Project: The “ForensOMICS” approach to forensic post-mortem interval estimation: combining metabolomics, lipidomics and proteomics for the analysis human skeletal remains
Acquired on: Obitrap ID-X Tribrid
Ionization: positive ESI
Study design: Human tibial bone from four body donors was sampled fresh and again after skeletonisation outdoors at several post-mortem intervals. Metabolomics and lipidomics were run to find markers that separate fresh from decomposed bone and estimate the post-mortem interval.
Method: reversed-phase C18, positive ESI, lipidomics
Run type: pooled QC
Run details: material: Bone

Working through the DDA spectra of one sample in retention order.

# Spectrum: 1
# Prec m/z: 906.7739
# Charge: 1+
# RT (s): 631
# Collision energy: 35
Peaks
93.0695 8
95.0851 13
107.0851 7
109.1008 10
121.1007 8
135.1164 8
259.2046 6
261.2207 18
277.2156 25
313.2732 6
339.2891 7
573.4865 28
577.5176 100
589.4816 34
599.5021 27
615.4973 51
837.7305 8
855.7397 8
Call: Tentative: TG 52:3;O2 (C55H100O8, [M+NH4]+). Class: triacylglycerol.
Fragment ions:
  m/z 107.0851 C8H11+
  m/z 109.1008 C8H13+
  m/z 121.1007 C9H13+
  m/z 135.1164 C10H15+
  m/z 261.2207 C18H29O+
  m/z 277.2156 C18H29O2+
  m/z 313.2732 C19H37O3+
  m/z 339.2891 C21H39O3+
  m/z 573.4865 C37H65O4+
  m/z 577.5176 C37H69O4+
  m/z 589.4816 C37H65O5+

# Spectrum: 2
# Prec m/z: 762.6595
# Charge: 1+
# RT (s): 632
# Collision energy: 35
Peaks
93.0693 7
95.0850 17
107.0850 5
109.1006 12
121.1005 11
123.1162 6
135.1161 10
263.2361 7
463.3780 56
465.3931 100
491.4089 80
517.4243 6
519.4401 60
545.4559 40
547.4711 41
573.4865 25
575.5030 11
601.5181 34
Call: triacylglycerol; TG 44:3; C47H84O6; [M+NH4]+.
Fragment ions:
  m/z 93.0693 C7H9+
  m/z 95.0850 C7H11+
  m/z 107.0850 C8H11+
  m/z 109.1006 C8H13+
  m/z 121.1005 C9H13+
  m/z 123.1162 C9H15+
  m/z 135.1161 C10H15+
  m/z 263.2361 C18H31O+
  m/z 463.3780 C29H51O4+
  m/z 465.3931 C29H53O4+
  m/z 491.4089 C31H55O4+
  m/z 517.4243 C33H57O4+
  m/z 519.4401 C33H59O4+
  m/z 545.4559 C35H61O4+
  m/z 547.4711 C35H63O4+
  m/z 573.4865 C37H65O4+
  m/z 575.5030 C37H67O4+
  m/z 601.5181 C39H69O4+

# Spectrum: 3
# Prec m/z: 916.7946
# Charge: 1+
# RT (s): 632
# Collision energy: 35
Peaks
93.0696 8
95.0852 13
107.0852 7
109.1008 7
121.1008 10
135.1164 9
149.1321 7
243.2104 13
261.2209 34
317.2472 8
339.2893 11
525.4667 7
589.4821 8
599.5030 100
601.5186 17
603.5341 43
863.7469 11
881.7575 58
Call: Tentative: TG 54:4;O (C57H102O7, [M+NH4]+). (triacylglycerol).
Fragment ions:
  m/z 135.1164 C10H15+
  m/z 149.1321 C11H17+
  m/z 243.2104 C18H27+
  m/z 261.2209 C18H29O+
  m/z 317.2472 C21H33O2+
  m/z 339.2893 C21H39O3+
  m/z 589.4821 C37H65O5+
  m/z 599.5030 C39H67O4+
  m/z 601.5186 C39H69O4+
  m/z 603.5341 C39H71O4+
  m/z 863.7469 C57H99O5+ loss of 2 H2O + NH3
  m/z 881.7575 C57H101O6+ loss of H2O + NH3

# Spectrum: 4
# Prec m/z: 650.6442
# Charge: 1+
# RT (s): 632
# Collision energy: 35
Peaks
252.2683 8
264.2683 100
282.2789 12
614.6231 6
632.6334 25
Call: Cer 18:1;O2/24:0, C42H83NO3, [M+H]+; ceramide by its class-specific fragments.
Fragment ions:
  m/z 252.2683 C17H34N+
  m/z 264.2683 C18H34N+
  m/z 282.2789 C18H36NO+
  m/z 614.6231 C42H80NO+ loss of 2 H2O
  m/z 632.6334 C42H82NO2+ loss of H2O

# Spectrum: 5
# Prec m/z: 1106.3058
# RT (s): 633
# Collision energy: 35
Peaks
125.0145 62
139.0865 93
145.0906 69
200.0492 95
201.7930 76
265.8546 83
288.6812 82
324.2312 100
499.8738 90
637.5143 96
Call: Not annotated.

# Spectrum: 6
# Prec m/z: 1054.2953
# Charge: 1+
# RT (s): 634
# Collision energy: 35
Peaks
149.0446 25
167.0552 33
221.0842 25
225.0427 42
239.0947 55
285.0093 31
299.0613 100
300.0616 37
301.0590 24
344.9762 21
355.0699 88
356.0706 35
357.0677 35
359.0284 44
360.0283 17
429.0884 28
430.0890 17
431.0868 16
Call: Not annotated.

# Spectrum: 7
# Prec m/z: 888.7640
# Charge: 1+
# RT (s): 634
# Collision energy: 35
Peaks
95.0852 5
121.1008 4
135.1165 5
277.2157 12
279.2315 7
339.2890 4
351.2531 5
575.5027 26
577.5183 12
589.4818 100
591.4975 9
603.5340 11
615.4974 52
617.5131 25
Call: C55H102NO7+; most likely C55H98O7 as [M+NH4]+. No structure assigned. Class: Glycerolipids. (p = 0.95).
Fragment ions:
  m/z 95.0852 C7H11+
  m/z 135.1165 C10H15+
  m/z 277.2157 C18H29O2+
  m/z 279.2315 C18H31O2+
  m/z 351.2531 C21H35O4+
  m/z 575.5027 C37H67O4+
  m/z 577.5183 C37H69O4+
  m/z 589.4818 C37H65O5+
  m/z 591.4975 C37H67O5+
  m/z 603.5340 C39H71O4+
  m/z 615.4974 C39H67O5+
  m/z 617.5131 C39H69O5+

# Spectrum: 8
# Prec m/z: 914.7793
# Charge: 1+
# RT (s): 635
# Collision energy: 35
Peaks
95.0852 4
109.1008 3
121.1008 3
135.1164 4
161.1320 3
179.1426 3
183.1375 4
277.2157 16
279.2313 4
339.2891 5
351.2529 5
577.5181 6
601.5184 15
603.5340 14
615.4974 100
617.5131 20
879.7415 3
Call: Best ion formula, uncertain: C57H104NO7+.
Fragment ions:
  m/z 95.0852 C7H11+
  m/z 135.1164 C10H15+
  m/z 183.1375 C11H19O2+
  m/z 277.2157 C18H29O2+
  m/z 339.2891 C21H39O3+
  m/z 351.2529 C21H35O4+
  m/z 577.5181 C37H69O4+
  m/z 601.5184 C39H69O4+
  m/z 603.5340 C39H71O4+
  m/z 615.4974 C39H67O5+
  m/z 617.5131 C39H69O5+

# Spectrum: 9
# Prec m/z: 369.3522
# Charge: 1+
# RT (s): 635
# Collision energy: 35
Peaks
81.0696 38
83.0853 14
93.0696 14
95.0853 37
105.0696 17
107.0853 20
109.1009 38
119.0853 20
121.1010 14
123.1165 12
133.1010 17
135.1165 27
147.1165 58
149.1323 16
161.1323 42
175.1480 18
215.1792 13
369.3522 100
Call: Ion formula C27H45+; adduct and structure open. Class: Steroids and steroid derivatives. (p = 1.00).
Fragment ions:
  m/z 81.0696 C6H9+
  m/z 83.0853 C6H11+
  m/z 93.0696 C7H9+
  m/z 95.0853 C7H11+
  m/z 105.0696 C8H9+
  m/z 107.0853 C8H11+
  m/z 109.1009 C8H13+
  m/z 119.0853 C9H11+
  m/z 121.1010 C9H13+
  m/z 123.1165 C9H15+
  m/z 133.1010 C10H13+
  m/z 135.1165 C10H15+
  m/z 147.1165 C11H15+
  m/z 149.1323 C11H17+
  m/z 161.1323 C12H17+
  m/z 175.1480 C13H19+
  m/z 215.1792 C16H23+
  m/z 369.3522 C27H45+ (precursor)

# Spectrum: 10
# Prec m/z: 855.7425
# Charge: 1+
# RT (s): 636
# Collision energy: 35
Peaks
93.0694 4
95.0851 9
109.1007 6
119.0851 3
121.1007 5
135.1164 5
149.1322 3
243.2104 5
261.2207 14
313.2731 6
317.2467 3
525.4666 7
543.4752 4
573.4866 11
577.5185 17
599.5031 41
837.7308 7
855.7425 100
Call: C55H99O6+; most likely C55H98O6 as [M+H]+. No structure assigned. Class: Glycerolipids. (p = 0.96).
Fragment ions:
  m/z 93.0694 C7H9+
  m/z 95.0851 C7H11+
  m/z 109.1007 C8H13+
  m/z 119.0851 C9H11+
  m/z 121.1007 C9H13+
  m/z 135.1164 C10H15+
  m/z 149.1322 C11H17+
  m/z 243.2104 C18H27+
  m/z 261.2207 C18H29O+
  m/z 313.2731 C19H37O3+
  m/z 317.2467 C21H33O2+
  m/z 525.4666 C36H61O2+
  m/z 543.4752 C36H63O3+
  m/z 573.4866 C37H65O4+
  m/z 577.5185 C37H69O4+
  m/z 599.5031 C39H67O4+
  m/z 837.7308 C55H97O5+ loss of H2O
  m/z 855.7425 C55H99O6+ (precursor)

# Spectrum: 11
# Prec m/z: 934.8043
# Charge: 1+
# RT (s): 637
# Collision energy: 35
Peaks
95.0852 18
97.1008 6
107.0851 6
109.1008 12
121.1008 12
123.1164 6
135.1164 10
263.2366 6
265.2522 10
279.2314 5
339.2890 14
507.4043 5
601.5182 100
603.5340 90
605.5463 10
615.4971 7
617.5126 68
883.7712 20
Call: C57H108NO8+; most likely C57H104O8 as [M+NH4]+. No structure assigned. Class: Glycerolipids. (p = 0.96).
Fragment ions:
  m/z 95.0852 C7H11+
  m/z 97.1008 C7H13+
  m/z 107.0851 C8H11+
  m/z 109.1008 C8H13+
  m/z 121.1008 C9H13+
  m/z 123.1164 C9H15+
  m/z 135.1164 C10H15+
  m/z 263.2366 C18H31O+
  m/z 265.2522 C18H33O+
  m/z 279.2314 C18H31O2+
  m/z 339.2890 C21H39O3+
  m/z 507.4043 C31H55O5+
  m/z 601.5182 C39H69O4+
  m/z 603.5340 C39H71O4+
  m/z 605.5463 C39H73O4+
  m/z 617.5126 C39H69O5+

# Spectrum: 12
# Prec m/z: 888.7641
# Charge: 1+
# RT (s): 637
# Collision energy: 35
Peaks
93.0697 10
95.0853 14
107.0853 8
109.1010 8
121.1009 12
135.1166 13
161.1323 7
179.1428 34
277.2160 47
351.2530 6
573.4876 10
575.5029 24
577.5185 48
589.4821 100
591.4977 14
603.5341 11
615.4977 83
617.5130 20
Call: C55H102NO7+; most likely C55H98O7 as [M+NH4]+. No structure assigned. Class: Glycerolipids. (p = 1.00).
Fragment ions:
  m/z 93.0697 C7H9+
  m/z 95.0853 C7H11+
  m/z 107.0853 C8H11+
  m/z 109.1010 C8H13+
  m/z 121.1009 C9H13+
  m/z 135.1166 C10H15+
  m/z 161.1323 C12H17+
  m/z 179.1428 C12H19O+
  m/z 277.2160 C18H29O2+
  m/z 351.2530 C21H35O4+
  m/z 573.4876 C37H65O4+
  m/z 575.5029 C37H67O4+
  m/z 577.5185 C37H69O4+
  m/z 589.4821 C37H65O5+
  m/z 591.4977 C37H67O5+
  m/z 603.5341 C39H71O4+
  m/z 615.4977 C39H67O5+
  m/z 617.5130 C39H69O5+
